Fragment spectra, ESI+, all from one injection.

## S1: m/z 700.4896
109.1047 108
111.0806 54 C7H11O+
111.1189 44
120.9674 393 C2H2O4P+
125.1353 57
129.0512 44 C4H10NaO3+
137.0583 44 C6H10NaO2+
145.9987 78 C2H6NNaO3P+
164.0081 999 C2H8NNaO4P+
175.1019 54
176.9876 76
178.0253 44
194.9972 47
278.1833 43
338.3179 53
360.3217 85 C22H43NNaO+
361.3179 107
362.3259 72 C20H44NO4+
393.2922 44
397.7780 57
401.2050 52 C18H35NaO6P+
415.2176 53
524.4617 117
525.4766 111
537.4099 62
537.4930 528 C34H65O4+
538.4915 171
539.4798 81
559.4685 362 C34H64NaO4+
560.4795 100 C32H67NO4P+
561.4631 65 C32H66O5P+
657.4423 179
658.4452 74
660.4607 55
697.4362 71
700.4855 141 C36H72NNaO8P+ (precursor)
ID: C36H72NNaO8P+; most likely C36H72NO8P as [M+Na]+. No structure assigned. Confidence 0.93. tR 8.4 min.

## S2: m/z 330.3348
102.0959 19
106.0905 50
268.2951 8
286.3120 21 C18H40NO+ loss of C2H4O
312.3245 159 C20H42NO+ loss of H2O
313.3265 41
330.3351 999 C20H44NO2+ (precursor)
ID: Composition C20H44NO2+; not identified further. Confidence 1.00. tR 6.1 min.

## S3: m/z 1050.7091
199.1812 215 C11H23N2O+
201.1234 133 C9H17N2O3+
227.1756 501 C12H23N2O2+
229.1175 208
245.1849 198
340.2582 126
342.2007 573
352.2464 379
353.2477 98
360.2106 169
370.2558 292
409.2787 116
455.2847 736
456.2884 197
465.3300 269
466.3357 99
473.2956 164
483.3419 432
484.3434 121
540.3708 105
568.3683 256
578.4183 153
586.3815 185
596.4269 436
597.4301 146
681.4557 110
699.4651 999
700.4684 387
701.4717 104
709.5099 135
710.5134 100
711.4537 143
824.5370 145
937.6255 225
938.6258 117
1050.7107 591 C54H96N7O13+ (precursor)
ID: C54H96N7O13+; most likely C54H95N7O13 as [M+H]+. No structure assigned. Confidence 0.98. tR 7.9 min.

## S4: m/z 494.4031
114.0949 37
146.1231 21
176.1303 31
177.1288 22
190.1445 83 C9H20NO3+
212.2375 54 C14H30N+
220.1555 37
234.1694 29
238.2514 66
256.2635 41 C16H34NO+
300.2868 202
301.2906 35
344.3144 945 C20H42NO3+
345.3177 192
346.3205 36
388.3419 678 C22H46NO4+
389.3457 149
432.3685 57 C24H50NO5+ loss of C2H6O2
494.4037 999 C26H56NO7+ (precursor)
ID: C26H56NO7+; most likely C26H55NO7 as [M+H]+. No structure assigned. Confidence 0.93. tR 5.1 min.
Possible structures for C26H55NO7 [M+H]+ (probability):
CCCCCCCCCCCCN(CCOCCOCCO)CCOCCOCCOCCO (in silico) 0.22
not listed 0.78

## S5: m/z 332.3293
102.0896 23
154.8309 22
174.1007 22
216.9126 21
240.2680 999 C16H34N+ loss of C7H8
241.2747 160
257.1195 21
330.3375 108
332.3302 631 C23H42N+ (precursor)
ID: [M]+ of C23H42N: Benzyl-dimethyl-tetradecylammonium, CCCCCCCCCCCCCC[N+](C)(C)Cc1ccccc1, or an isomer much like it. Class: Benzene and substituted derivatives. Confidence 0.94. tR 6.5 min.
Possible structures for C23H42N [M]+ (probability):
Benzyl-dimethyl-tetradecylammonium, CCCCCCCCCCCCCC[N+](C)(C)Cc1ccccc1 0.94
not listed 0.06

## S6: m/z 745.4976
109.1023 33
190.9744 20
191.0284 22
195.0035 999 C3H9NaO6P+
196.0077 22
215.9864 31
239.2346 26
279.1338 20
312.1778 20
551.4966 71
574.4758 22
577.4330 34
577.4769 123
578.4847 104
579.4570 23
661.4434 21
ID: C38H75NaO10P+; most likely C38H75O10P as [M+Na]+. No structure assigned. Confidence 1.00. tR 10.7 min.

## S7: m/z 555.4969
95.0876 133
109.1038 113
111.1258 31
123.1185 70 C9H15+
131.1108 34
135.1184 32
137.1360 62
151.1512 62
152.1126 29
165.1638 39
167.1736 33
169.0337 27
207.2139 53
215.1992 43
221.2235 30
225.2175 31
229.2189 56 C14H29O2+
235.2055 31
237.1099 32
243.2322 60 C15H31O2+
244.2343 55
257.2482 59 C16H33O2+
261.2466 41
285.2425 227 C17H33O3+
299.2577 933 C18H35O3+
300.2570 174
301.2697 42
313.2720 999 C19H37O3+
314.2741 224
315.2770 32
327.2926 147 C20H39O3+
328.2598 40
329.2941 39
537.3755 27
537.4829 177
538.4973 94
ID: C34H67O5+; most likely C34H66O5 as [M+H]+. No structure assigned. Confidence 0.97. tR 9.1 min.

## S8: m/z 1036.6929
199.1812 324 C11H23N2O+
201.1237 155 C9H17N2O3+
227.1743 595
229.1181 278 C10H17N2O4+
245.1852 231
338.2312 405
339.2362 96
340.2556 153 C13H34N5O5+
342.2007 606
343.2055 112
356.2414 310
360.2094 160
409.2796 170
410.2726 99
437.2739 117
451.3135 362
455.2853 770
456.2867 198
469.3252 534
470.3281 141
473.2943 171
540.3771 97
546.3885 100
564.4001 219
568.3706 222
582.4099 466
583.4144 160
586.3786 245
681.4566 111
695.4932 188
697.4369 179
699.4649 999
700.4690 382
810.5212 128
923.6064 209
1036.6967 589 C53H94N7O13+ (precursor)
ID: C53H94N7O13+; most likely C53H93N7O13 as [M+H]+. No structure assigned. Confidence 0.91. tR 7.7 min.

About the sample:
Sample origin: Bacillus subtilis
Mass spectrometer: maXis
Study design: Bacillus subtilis EA-CB0015 morphotype strains (ML, S, T, and the combined MLDT) were compared with the wild type. Intracellular and extracellular methanol-water extracts were profiled by LC-MS/MS to see how metabolite profiles differ between morphotypes.
Genotype: morphotype T
Strain: EA-CB0015
Data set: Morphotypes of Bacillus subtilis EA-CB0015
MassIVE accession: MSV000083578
